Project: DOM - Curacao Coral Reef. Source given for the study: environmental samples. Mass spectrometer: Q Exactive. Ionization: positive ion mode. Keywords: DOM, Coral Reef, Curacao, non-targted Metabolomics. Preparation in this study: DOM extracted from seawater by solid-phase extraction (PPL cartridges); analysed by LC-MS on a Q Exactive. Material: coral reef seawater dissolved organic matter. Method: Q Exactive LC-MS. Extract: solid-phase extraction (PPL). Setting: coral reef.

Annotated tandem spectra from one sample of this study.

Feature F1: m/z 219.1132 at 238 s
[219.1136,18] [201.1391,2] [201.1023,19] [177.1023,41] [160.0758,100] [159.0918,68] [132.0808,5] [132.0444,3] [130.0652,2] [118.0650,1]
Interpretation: C12H15N2O2+; most likely C12H14N2O2 as [M+H]+. No structure assigned.
Assigned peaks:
  m/z 219.1136 C12H15N2O2+ (precursor)
  m/z 201.1023 C12H13N2O+ loss of H2O
  m/z 177.1023 C10H13N2O+ loss of C2H2O
  m/z 160.0758 C10H10NO+ loss of C2H5NO
  m/z 159.0918 C10H11N2+ loss of C2H4O2
  m/z 132.0808 C9H10N+ loss of C3H5NO2
Structure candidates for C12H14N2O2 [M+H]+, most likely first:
  N-Acetylserotonin, CC(=O)NCCc1c[nH]c2ccc(O)cc12 0.11
  3a-acetoxyl-1,2,3,3a,8,8a-hexahydropyrrolo-[2,3-b]indol, CC(=O)OC12CCNC1Nc1ccccc12 0.03
  not listed 0.86

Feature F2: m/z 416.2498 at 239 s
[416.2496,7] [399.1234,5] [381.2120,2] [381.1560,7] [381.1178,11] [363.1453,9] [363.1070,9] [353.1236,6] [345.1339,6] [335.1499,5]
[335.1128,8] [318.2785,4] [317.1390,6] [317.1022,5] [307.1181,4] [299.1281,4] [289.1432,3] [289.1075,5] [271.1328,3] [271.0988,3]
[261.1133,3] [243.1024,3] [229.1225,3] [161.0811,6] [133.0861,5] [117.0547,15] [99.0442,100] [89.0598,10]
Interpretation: C17H38NO10+; most likely C17H34O10 as [M+NH4]+. No structure assigned.
Assigned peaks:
  m/z 416.2496 C17H38NO10+ (precursor)
  m/z 161.0811 C7H13O4+
  m/z 133.0861 C6H13O3+
  m/z 117.0547 C5H9O3+
  m/z 99.0442 C5H7O2+
  m/z 89.0598 C4H9O2+

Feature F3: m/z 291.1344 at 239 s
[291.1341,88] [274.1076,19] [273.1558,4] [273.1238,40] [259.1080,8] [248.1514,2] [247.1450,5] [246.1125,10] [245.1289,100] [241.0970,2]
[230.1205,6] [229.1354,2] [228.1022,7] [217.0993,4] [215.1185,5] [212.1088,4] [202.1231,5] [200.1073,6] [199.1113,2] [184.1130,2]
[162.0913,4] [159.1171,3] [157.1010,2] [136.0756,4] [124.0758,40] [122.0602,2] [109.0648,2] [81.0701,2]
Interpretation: Composition C15H19N2O4+; not identified further.
Assigned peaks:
  m/z 291.1341 C15H19N2O4+ (precursor)
  m/z 274.1076 C15H16NO4+ loss of NH3
  m/z 273.1238 C15H17N2O3+ loss of H2O
  m/z 259.1080 C14H15N2O3+ loss of CH4O
  m/z 247.1450 C14H19N2O2+ loss of CO2
  m/z 246.1125 C14H16NO3+ loss of CH3NO
  m/z 245.1289 C14H17N2O2+ loss of CH2O2
  m/z 228.1022 C14H14NO2+ loss of CH5NO2
  m/z 215.1185 C13H15N2O+ loss of C2H4O3
  m/z 202.1231 C13H16NO+ loss of C2H3NO3
  m/z 200.1073 C13H14NO+ loss of C2H5NO3
  m/z 124.0758 C7H10NO+ loss of C8H9NO3

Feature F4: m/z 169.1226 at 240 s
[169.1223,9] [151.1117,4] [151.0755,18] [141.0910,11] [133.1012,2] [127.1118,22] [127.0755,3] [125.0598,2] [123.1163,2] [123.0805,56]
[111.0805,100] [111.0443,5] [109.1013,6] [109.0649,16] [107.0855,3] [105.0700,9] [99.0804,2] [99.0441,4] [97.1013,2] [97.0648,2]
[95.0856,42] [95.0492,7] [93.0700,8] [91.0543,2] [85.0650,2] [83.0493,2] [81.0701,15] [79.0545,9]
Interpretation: Composition C10H17O2+; not identified further.
Assigned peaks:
  m/z 169.1223 C10H17O2+ (precursor)
  m/z 151.1117 C10H15O+ loss of H2O
  m/z 141.0910 C8H13O2+ loss of C2H4
  m/z 127.1118 C8H15O+ loss of C2H2O
  m/z 123.0805 C8H11O+ loss of C2H6O
  m/z 111.0805 C7H11O+ loss of C3H6O
  m/z 111.0443 C6H7O2+ loss of C4H10
  m/z 109.1013 C8H13+ loss of C2H4O2
  m/z 109.0649 C7H9O+ loss of C3H8O
  m/z 105.0700 C8H9+ loss of C2H8O2
  m/z 99.0441 C5H7O2+ loss of C5H10
  m/z 95.0856 C7H11+ loss of C3H6O2
  m/z 95.0492 C6H7O+ loss of C4H10O
  m/z 93.0700 C7H9+ loss of C3H8O2
  m/z 81.0701 C6H9+ loss of C4H8O2
  m/z 79.0545 C6H7+ loss of C4H10O2

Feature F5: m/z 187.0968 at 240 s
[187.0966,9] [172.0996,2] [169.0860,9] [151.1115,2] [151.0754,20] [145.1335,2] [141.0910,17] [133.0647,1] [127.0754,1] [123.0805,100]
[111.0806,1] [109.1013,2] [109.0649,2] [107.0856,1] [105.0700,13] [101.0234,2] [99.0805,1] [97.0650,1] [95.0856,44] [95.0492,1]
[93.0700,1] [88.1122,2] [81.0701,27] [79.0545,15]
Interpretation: Composition C9H15O4+; not identified further.
Assigned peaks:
  m/z 187.0966 C9H15O4+ (precursor)
  m/z 169.0860 C9H13O3+ loss of H2O
  m/z 151.0754 C9H11O2+ loss of 2 H2O
  m/z 141.0910 C8H13O2+ loss of CH2O2
  m/z 123.0805 C8H11O+ loss of CH2O2 + H2O
  m/z 105.0700 C8H9+ loss of CH6O4
  m/z 95.0856 C7H11+ loss of C2H4O4
  m/z 81.0701 C6H9+ loss of C3H6O4
  m/z 79.0545 C6H7+ loss of C3H8O4

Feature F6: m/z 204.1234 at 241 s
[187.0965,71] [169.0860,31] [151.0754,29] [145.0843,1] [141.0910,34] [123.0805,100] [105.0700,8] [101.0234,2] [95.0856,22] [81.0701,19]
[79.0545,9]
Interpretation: Composition C9H18NO4+; not identified further.
Assigned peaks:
  m/z 187.0965 C9H15O4+ loss of NH3
  m/z 169.0860 C9H13O3+ loss of H2O + NH3
  m/z 151.0754 C9H11O2+ loss of 2 H2O + NH3
  m/z 141.0910 C8H13O2+ loss of CH5NO2
  m/z 123.0805 C8H11O+ loss of CH7NO3
  m/z 105.0700 C8H9+ loss of CH9NO4
  m/z 95.0856 C7H11+ loss of C2H7NO4
  m/z 81.0701 C6H9+ loss of C3H9NO4
  m/z 79.0545 C6H7+ loss of C3H11NO4

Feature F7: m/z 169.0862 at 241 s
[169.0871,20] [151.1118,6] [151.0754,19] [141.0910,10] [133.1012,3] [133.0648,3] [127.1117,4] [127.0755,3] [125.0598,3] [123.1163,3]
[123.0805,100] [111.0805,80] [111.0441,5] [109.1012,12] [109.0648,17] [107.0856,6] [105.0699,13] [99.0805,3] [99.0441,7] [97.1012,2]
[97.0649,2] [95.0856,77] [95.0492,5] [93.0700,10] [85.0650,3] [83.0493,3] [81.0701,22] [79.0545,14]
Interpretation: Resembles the [M+H-H2O]+ spectrum of 3,4-dihydroxyphenylglycol (OCC(O)c1ccc(O)c(O)c1, m/z 153.0546); the precursor differs by +CH4. That gives C9H13O3+. Treat the relationship as a lead only. Co-elutes with F6, which gives this ion as a fragment: possibly formed in the source.
Assigned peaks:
  m/z 169.0871 C9H13O3+ (precursor)
  m/z 151.0754 C9H11O2+ loss of H2O
  m/z 141.0910 C8H13O2+ loss of CO
  m/z 127.0755 C7H11O2+ loss of C2H2O
  m/z 125.0598 C7H9O2+ loss of C2H4O
  m/z 123.0805 C8H11O+ loss of CH2O2
  m/z 111.0805 C7H11O+ loss of C2H2O2
  m/z 111.0441 C6H7O2+ loss of C3H6O
  m/z 109.0648 C7H9O+ loss of C2H4O2
  m/z 107.0856 C8H11+ loss of CH2O3
  m/z 99.0805 C6H11O+ loss of C3H2O2
  m/z 97.1012 C7H13+ loss of C2O3
  m/z 97.0649 C6H9O+ loss of C3H4O2
  m/z 95.0856 C7H11+ loss of C2H2O3
  m/z 95.0492 C6H7O+ loss of C3H6O2
  m/z 93.0700 C7H9+ loss of C2H4O3
  m/z 83.0493 C5H7O+ loss of C4H6O2
  m/z 81.0701 C6H9+ loss of C3H4O3
  m/z 79.0545 C6H7+ loss of C3H6O3

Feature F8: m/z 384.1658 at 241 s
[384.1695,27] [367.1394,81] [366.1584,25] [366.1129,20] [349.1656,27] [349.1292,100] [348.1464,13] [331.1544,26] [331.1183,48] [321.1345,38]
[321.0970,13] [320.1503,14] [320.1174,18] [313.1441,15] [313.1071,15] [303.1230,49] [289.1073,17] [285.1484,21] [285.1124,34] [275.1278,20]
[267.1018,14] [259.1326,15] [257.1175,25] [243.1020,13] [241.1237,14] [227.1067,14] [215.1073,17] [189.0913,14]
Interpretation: Composition C18H26NO8+; not identified further.
Assigned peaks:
  m/z 384.1695 C18H26NO8+ (precursor)
  m/z 367.1394 C18H23O8+ loss of NH3
  m/z 349.1292 C18H21O7+ loss of H2O + NH3
  m/z 331.1183 C18H19O6+ loss of 2 H2O + NH3
  m/z 321.1345 C17H21O6+ loss of CH5NO2
  m/z 321.0970 C16H17O7+ loss of C2H9NO
  m/z 320.1503 C17H22NO5+ loss of CH2O2 + H2O
  m/z 313.1071 C18H17O5+ loss of H9NO3
  m/z 303.1230 C17H19O5+ loss of CH7NO3
  m/z 289.1073 C16H17O5+ loss of C2H9NO3
  m/z 285.1124 C17H17O4+ loss of CH9NO4
  m/z 275.1278 C16H19O4+ loss of C2H7NO4
  m/z 267.1018 C17H15O3+ loss of CH11NO5
  m/z 259.1326 C16H19O3+ loss of C2H7NO5
  m/z 257.1175 C16H17O3+ loss of C2H9NO5
  m/z 243.1020 C15H15O3+ loss of C3H11NO5
  m/z 227.1067 C15H15O2+ loss of C3H11NO6
  m/z 215.1073 C14H15O2+ loss of C4H11NO6
  m/z 189.0913 C12H13O2+ loss of C6H13NO6

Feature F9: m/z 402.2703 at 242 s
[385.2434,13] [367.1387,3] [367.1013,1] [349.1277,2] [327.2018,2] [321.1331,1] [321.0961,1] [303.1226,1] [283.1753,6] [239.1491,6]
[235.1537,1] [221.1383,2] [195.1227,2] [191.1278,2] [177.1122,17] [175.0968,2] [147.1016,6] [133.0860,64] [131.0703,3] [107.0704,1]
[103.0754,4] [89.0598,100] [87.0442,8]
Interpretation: C17H40NO9+; most likely C17H36O9 as [M+NH4]+. No structure assigned. Class: Organooxygen compounds.
Assigned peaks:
  m/z 385.2434 C17H37O9+ loss of NH3
  m/z 283.1753 C12H27O7+ loss of C5H13NO2
  m/z 239.1491 C10H23O6+ loss of C7H17NO3
  m/z 177.1122 C8H17O4+
  m/z 147.1016 C7H15O3+
  m/z 133.0860 C6H13O3+
  m/z 89.0598 C4H9O2+
  m/z 87.0442 C4H7O2+

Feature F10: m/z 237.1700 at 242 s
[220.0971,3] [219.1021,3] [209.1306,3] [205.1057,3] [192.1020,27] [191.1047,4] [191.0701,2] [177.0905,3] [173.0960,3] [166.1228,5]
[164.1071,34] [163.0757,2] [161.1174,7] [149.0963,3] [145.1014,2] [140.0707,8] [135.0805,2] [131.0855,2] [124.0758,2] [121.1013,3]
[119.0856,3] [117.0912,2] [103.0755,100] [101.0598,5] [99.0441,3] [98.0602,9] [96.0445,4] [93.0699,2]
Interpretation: C11H25O5+; most likely C11H24O5 as [M+H]+. No structure assigned.
Assigned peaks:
  m/z 161.1174 C8H17O3+ loss of C3H8O2
  m/z 103.0755 C5H11O2+ loss of C6H14O3
  m/z 101.0598 C5H9O2+ loss of C6H16O3

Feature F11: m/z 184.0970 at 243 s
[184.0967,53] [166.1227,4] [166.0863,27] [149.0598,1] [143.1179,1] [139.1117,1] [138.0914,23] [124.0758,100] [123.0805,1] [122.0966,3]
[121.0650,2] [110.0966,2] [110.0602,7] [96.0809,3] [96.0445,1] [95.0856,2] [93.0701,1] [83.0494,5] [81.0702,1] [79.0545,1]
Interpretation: C9H14NO3+; most likely C9H13NO3 as [M+H]+. No structure assigned.
Assigned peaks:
  m/z 184.0967 C9H14NO3+ (precursor)
  m/z 166.0863 C9H12NO2+ loss of H2O
  m/z 138.0914 C8H12NO+ loss of CH2O2
  m/z 124.0758 C7H10NO+ loss of C2H4O2
  m/z 110.0602 C6H8NO+ loss of C3H6O2
  m/z 83.0494 C5H7O+ loss of C4H7NO2
Structure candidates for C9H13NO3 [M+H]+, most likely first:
  CC1(C)OC(=O)C2C(=O)NCCC21 0.07
  O=C(O)CC12CCCN1C(=O)CC2 (in silico) 0.04
  not listed 0.89

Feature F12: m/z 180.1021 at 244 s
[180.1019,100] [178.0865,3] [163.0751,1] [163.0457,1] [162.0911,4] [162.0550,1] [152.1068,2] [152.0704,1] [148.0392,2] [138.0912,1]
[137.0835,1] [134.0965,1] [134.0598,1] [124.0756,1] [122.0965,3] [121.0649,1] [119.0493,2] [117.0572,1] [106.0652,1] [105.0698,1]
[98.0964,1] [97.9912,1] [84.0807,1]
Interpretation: C10H14NO2+; most likely C10H13NO2 as [M+H]+. No structure assigned.
Assigned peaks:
  m/z 180.1019 C10H14NO2+ (precursor)
  m/z 163.0751 C10H11O2+ loss of NH3
  m/z 162.0911 C10H12NO+ loss of H2O
  m/z 152.1068 C9H14NO+ loss of CO
  m/z 152.0704 C8H10NO2+ loss of C2H4
  m/z 138.0912 C8H12NO+ loss of C2H2O
  m/z 137.0835 C8H11NO+•
  m/z 134.0965 C9H12N+ loss of CH2O2
  m/z 134.0598 C8H8NO+ loss of C2H6O
  m/z 124.0756 C7H10NO+ loss of C3H4O
  m/z 122.0965 C8H12N+ loss of C2H2O2
  m/z 121.0649 C8H9O+ loss of C2H5NO
  m/z 119.0493 C8H7O+ loss of C2H7NO
  m/z 117.0572 C8H7N+•
  m/z 106.0652 C7H8N+ loss of C3H6O2
  m/z 105.0698 C8H9+ loss of C2H5NO2
  m/z 98.0964 C6H12N+ loss of C4H2O2
  m/z 84.0807 C5H10N+ loss of C5H4O2

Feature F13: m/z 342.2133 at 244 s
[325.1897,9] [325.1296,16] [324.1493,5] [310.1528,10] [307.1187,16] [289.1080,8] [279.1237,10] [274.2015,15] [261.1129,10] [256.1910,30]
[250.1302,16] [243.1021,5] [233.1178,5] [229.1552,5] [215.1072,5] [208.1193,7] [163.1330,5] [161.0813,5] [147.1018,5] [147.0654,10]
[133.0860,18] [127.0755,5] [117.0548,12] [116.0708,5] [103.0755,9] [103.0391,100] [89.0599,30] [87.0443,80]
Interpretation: C14H32NO8+; most likely C14H28O8 as [M+NH4]+. No structure assigned.
Assigned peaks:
  m/z 163.1330 C8H19O3+ loss of C6H13NO5
  m/z 161.0813 C7H13O4+ loss of C7H19NO4
  m/z 147.1018 C7H15O3+ loss of C7H17NO5
  m/z 147.0654 C6H11O4+ loss of C8H21NO4
  m/z 133.0860 C6H13O3+
  m/z 127.0755 C7H11O2+
  m/z 117.0548 C5H9O3+
  m/z 103.0755 C5H11O2+
  m/z 103.0391 C4H7O3+
  m/z 89.0599 C4H9O2+
  m/z 87.0443 C4H7O2+

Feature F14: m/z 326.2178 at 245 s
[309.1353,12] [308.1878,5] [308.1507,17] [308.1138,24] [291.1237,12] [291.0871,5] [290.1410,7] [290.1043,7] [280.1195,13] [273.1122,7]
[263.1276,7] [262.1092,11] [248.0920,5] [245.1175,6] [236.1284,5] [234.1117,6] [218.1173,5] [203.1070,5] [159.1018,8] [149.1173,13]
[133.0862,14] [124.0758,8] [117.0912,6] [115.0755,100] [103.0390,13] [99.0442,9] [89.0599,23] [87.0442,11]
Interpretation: C14H32NO7+; most likely C14H28O7 as [M+NH4]+. No structure assigned.
Assigned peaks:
  m/z 159.1018 C8H15O3+ loss of C6H17NO4
  m/z 149.1173 C7H17O3+ loss of C7H15NO4
  m/z 133.0862 C6H13O3+ loss of C8H19NO4
  m/z 117.0912 C6H13O2+
  m/z 115.0755 C6H11O2+
  m/z 103.0390 C4H7O3+
  m/z 99.0442 C5H7O2+
  m/z 89.0599 C4H9O2+
  m/z 87.0442 C4H7O2+
Structure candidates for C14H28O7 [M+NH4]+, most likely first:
  C=COCCOCCOCCOCCOCCOCCO 0.13
  21-Crown-7, C1COCCOCCOCCOCCOCCOCCO1 0.03
  not listed 0.84

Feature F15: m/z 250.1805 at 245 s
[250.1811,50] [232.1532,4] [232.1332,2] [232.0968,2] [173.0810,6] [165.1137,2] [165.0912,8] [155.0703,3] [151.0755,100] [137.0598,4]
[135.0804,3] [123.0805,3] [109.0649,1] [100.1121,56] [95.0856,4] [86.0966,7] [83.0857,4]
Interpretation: Composition C15H24NO2+; not identified further.
Assigned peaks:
  m/z 250.1811 C15H24NO2+ (precursor)
  m/z 165.0912 C10H13O2+ loss of C5H11N
  m/z 151.0755 C9H11O2+ loss of C6H13N
  m/z 137.0598 C8H9O2+ loss of C7H15N
  m/z 100.1121 C6H14N+ loss of C9H10O2
  m/z 86.0966 C5H12N+ loss of C10H12O2

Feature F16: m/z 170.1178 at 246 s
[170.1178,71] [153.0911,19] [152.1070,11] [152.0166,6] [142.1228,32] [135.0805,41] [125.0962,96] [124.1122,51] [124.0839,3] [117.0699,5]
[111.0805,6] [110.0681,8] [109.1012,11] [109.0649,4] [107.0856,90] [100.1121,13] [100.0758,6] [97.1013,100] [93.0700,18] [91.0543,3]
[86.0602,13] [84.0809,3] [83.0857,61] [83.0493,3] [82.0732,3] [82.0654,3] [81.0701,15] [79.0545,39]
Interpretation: Composition C9H16NO2+; not identified further.
Assigned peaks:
  m/z 170.1178 C9H16NO2+ (precursor)
  m/z 153.0911 C9H13O2+ loss of NH3
  m/z 152.1070 C9H14NO+ loss of H2O
  m/z 142.1228 C8H16NO+ loss of CO
  m/z 135.0805 C9H11O+ loss of H2O + NH3
  m/z 125.0962 C8H13O+ loss of CH3NO
  m/z 124.1122 C8H14N+ loss of CH2O2
  m/z 117.0699 C9H9+ loss of 2 H2O + NH3
  m/z 111.0805 C7H11O+ loss of C2H5NO
  m/z 109.1012 C8H13+ loss of CH3NO2
  m/z 109.0649 C7H9O+ loss of C2H7NO
  m/z 107.0856 C8H11+ loss of CH5NO2
  m/z 100.1121 C6H14N+ loss of C3H2O2
  m/z 100.0758 C5H10NO+ loss of C4H6O
  m/z 97.1013 C7H13+ loss of C2H3NO2
  m/z 93.0700 C7H9+ loss of C2H7NO2
  m/z 86.0602 C4H8NO+ loss of C5H8O
  m/z 83.0857 C6H11+ loss of C3H5NO2
  m/z 81.0701 C6H9+ loss of C3H7NO2
  m/z 79.0545 C6H7+ loss of C3H9NO2

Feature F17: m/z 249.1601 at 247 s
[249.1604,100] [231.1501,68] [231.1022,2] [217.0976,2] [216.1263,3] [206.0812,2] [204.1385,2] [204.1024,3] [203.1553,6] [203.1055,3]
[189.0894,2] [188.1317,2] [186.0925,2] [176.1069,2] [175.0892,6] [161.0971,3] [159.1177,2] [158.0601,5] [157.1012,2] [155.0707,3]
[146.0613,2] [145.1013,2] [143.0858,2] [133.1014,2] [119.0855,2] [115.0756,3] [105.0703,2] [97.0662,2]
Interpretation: Composition C14H21N2O2+; not identified further.
Assigned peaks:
  m/z 249.1604 C14H21N2O2+ (precursor)
  m/z 231.1501 C14H19N2O+ loss of H2O
  m/z 204.1024 C12H14NO2+ loss of C2H7N
  m/z 203.1553 C13H19N2+ loss of CH2O2
  m/z 115.0756 C6H11O2+ loss of C8H10N2

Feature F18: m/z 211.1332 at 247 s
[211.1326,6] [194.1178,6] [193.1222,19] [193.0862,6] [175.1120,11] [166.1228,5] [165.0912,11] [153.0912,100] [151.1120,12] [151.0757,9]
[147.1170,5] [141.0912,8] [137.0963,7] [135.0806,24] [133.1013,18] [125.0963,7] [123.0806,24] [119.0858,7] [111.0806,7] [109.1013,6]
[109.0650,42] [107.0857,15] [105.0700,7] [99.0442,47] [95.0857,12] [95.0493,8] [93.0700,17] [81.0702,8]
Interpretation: Composition C12H19O3+; not identified further.
Assigned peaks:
  m/z 211.1326 C12H19O3+ (precursor)
  m/z 193.1222 C12H17O2+ loss of H2O
  m/z 175.1120 C12H15O+ loss of 2 H2O
  m/z 165.0912 C10H13O2+ loss of C2H6O
  m/z 153.0912 C9H13O2+ loss of C3H6O
  m/z 151.1120 C10H15O+ loss of C2H4O2
  m/z 151.0757 C9H11O2+ loss of C3H8O
  m/z 147.1170 C11H15+ loss of CH2O2 + H2O
  m/z 141.0912 C8H13O2+ loss of C4H6O
  m/z 137.0963 C9H13O+ loss of C3H6O2
  m/z 135.0806 C9H11O+ loss of C3H8O2
  m/z 133.1013 C10H13+ loss of C2H6O3
  m/z 125.0963 C8H13O+ loss of C4H6O2
  m/z 123.0806 C8H11O+ loss of C4H8O2
  m/z 119.0858 C9H11+ loss of C3H8O3
  m/z 111.0806 C7H11O+ loss of C5H8O2
  m/z 109.1013 C8H13+ loss of C4H6O3
  m/z 109.0650 C7H9O+ loss of C5H10O2
  m/z 107.0857 C8H11+ loss of C4H8O3
  m/z 105.0700 C8H9+ loss of C4H10O3
  m/z 99.0442 C5H7O2+ loss of C7H12O
  m/z 95.0857 C7H11+ loss of C5H8O3
  m/z 95.0493 C6H7O+ loss of C6H12O2
  m/z 93.0700 C7H9+ loss of C5H10O3
  m/z 81.0702 C6H9+ loss of C6H10O3

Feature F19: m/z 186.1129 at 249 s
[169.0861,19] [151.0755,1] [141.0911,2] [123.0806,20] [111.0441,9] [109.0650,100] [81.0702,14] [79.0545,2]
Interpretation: Composition C9H16NO3+; not identified further.
Assigned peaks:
  m/z 169.0861 C9H13O3+ loss of NH3
  m/z 123.0806 C8H11O+ loss of CH5NO2
  m/z 111.0441 C6H7O2+ loss of C3H9NO
  m/z 109.0650 C7H9O+ loss of C2H7NO2
  m/z 81.0702 C6H9+ loss of C3H7NO3

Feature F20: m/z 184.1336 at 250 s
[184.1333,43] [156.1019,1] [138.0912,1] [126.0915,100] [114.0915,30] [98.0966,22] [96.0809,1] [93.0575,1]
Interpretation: C10H18NO2+; most likely C10H17NO2 as [M+H]+. No structure assigned.
Assigned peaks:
  m/z 184.1333 C10H18NO2+ (precursor)
  m/z 126.0915 C7H12NO+ loss of C3H6O
  m/z 114.0915 C6H12NO+ loss of C4H6O
  m/z 98.0966 C6H12N+ loss of C4H6O2
Structure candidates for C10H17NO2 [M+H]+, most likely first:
  1-(3-oxobutyl)azepan-2-one, CC(=O)CCN1CCCCCC1=O 0.32
  not listed 0.68

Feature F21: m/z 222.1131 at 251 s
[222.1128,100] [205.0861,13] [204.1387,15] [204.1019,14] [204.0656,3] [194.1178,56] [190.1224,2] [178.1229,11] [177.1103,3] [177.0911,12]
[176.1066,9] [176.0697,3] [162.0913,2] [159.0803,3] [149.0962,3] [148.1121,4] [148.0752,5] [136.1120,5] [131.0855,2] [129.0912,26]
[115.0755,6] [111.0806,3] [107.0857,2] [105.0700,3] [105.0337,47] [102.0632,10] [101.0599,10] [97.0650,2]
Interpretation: Composition C12H16NO3+; not identified further.
Assigned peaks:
  m/z 222.1128 C12H16NO3+ (precursor)
  m/z 205.0861 C12H13O3+ loss of NH3
  m/z 204.1019 C12H14NO2+ loss of H2O
  m/z 194.1178 C11H16NO2+ loss of CO
  m/z 178.1229 C11H16NO+ loss of CO2
  m/z 177.0911 C11H13O2+ loss of CH3NO
  m/z 176.1066 C11H14NO+ loss of CH2O2
  m/z 159.0803 C11H11O+ loss of CH5NO2
  m/z 149.0962 C10H13O+ loss of C2H3NO2
  m/z 148.1121 C10H14N+ loss of C2H2O3
  m/z 148.0752 C9H10NO+ loss of C3H6O2
  m/z 136.1120 C9H14N+ loss of C3H2O3
  m/z 129.0912 C7H13O2+ loss of C5H3NO
  m/z 115.0755 C6H11O2+ loss of C6H5NO
  m/z 111.0806 C7H11O+ loss of C5H5NO2
  m/z 105.0700 C8H9+ loss of C4H7NO3
  m/z 105.0337 C7H5O+ loss of C5H11NO2
  m/z 101.0599 C5H9O2+ loss of C7H7NO

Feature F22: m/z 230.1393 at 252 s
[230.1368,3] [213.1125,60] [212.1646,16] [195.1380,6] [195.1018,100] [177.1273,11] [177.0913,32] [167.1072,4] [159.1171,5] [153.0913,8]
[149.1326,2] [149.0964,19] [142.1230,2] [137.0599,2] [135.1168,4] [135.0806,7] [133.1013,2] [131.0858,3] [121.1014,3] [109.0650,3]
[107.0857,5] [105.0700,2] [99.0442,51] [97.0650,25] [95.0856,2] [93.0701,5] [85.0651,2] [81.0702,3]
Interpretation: Composition C11H20NO4+; not identified further. Class: Lactones.
Assigned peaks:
  m/z 230.1368 C11H20NO4+ (precursor)
  m/z 213.1125 C11H17O4+ loss of NH3
  m/z 195.1018 C11H15O3+ loss of H2O + NH3
  m/z 177.0913 C11H13O2+ loss of 2 H2O + NH3
  m/z 153.0913 C9H13O2+ loss of C2H7NO2
  m/z 149.0964 C10H13O+ loss of CH7NO3
  m/z 135.0806 C9H11O+ loss of C2H9NO3
  m/z 107.0857 C8H11+ loss of C3H9NO4
  m/z 99.0442 C5H7O2+ loss of C6H13NO2
  m/z 97.0650 C6H9O+ loss of C5H11NO3
  m/z 93.0701 C7H9+ loss of C4H11NO4
